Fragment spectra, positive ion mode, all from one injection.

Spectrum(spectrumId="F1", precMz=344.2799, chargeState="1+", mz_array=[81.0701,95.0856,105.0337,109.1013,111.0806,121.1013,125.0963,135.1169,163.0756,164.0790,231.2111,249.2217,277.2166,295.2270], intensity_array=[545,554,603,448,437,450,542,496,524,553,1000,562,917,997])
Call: Peaks explained: 295.2270 C18H31O3+, 277.2166 C18H29O2+, 249.2217 C17H29O+, 231.2111 C17H27+, 105.0337 C7H5O+, 95.0856 C7H11+. The ion is C19H38NO4+. (p = 1.00). tR 629 s.

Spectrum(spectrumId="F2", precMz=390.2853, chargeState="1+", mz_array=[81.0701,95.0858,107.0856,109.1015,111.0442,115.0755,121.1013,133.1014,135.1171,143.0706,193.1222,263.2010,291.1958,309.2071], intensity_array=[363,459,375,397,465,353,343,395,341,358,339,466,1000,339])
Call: Assigned ions: 291.1958 C18H27O3+, 263.2010 C17H27O2+, 111.0442 C6H7O2+, 95.0858 C7H11+. Ion C20H40NO6+, likely [M+NH4]+ of C20H36O6; structure open. (p = 0.98). tR 629 s.

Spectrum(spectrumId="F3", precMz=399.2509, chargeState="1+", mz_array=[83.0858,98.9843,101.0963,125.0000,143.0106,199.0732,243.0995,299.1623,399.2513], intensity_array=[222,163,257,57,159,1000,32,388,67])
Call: Tri(butoxyethyl)phosphate, C18H39O7P, [M+H]+, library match (level 2). SMILES CCCCOCCOP(=O)(OCCOCCCC)OCCOCCCC No standard was run, so an isomer is possible. Class: Organic acids and derivatives / Organic phosphoric acids and derivatives. tR 630 s.

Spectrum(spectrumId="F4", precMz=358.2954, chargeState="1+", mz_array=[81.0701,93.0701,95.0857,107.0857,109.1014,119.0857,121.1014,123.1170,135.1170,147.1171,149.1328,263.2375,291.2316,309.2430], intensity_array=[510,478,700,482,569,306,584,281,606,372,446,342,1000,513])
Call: Ion C20H40NO4+, likely [M+NH4]+ of C20H36O4; structure open. (p = 0.92). tR 631 s.

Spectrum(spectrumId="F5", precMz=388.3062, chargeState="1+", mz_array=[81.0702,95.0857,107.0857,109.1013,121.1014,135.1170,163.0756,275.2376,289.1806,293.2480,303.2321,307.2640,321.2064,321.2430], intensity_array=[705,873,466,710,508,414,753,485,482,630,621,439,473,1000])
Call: Main product ions: 321.2430 C20H33O3+, 95.0857 C7H11+. Ion C21H42NO5+, likely [M+NH4]+ of C21H38O5; structure open. (p = 0.97). tR 632 s.

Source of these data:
Mass spectrometer: Q Exactive
Study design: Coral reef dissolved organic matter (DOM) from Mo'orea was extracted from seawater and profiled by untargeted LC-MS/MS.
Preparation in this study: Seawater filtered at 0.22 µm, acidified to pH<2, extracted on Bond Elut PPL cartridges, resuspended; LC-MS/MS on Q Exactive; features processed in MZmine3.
Method: Q Exactive LC-MS/MS, PPL extract
Run type: standard
Data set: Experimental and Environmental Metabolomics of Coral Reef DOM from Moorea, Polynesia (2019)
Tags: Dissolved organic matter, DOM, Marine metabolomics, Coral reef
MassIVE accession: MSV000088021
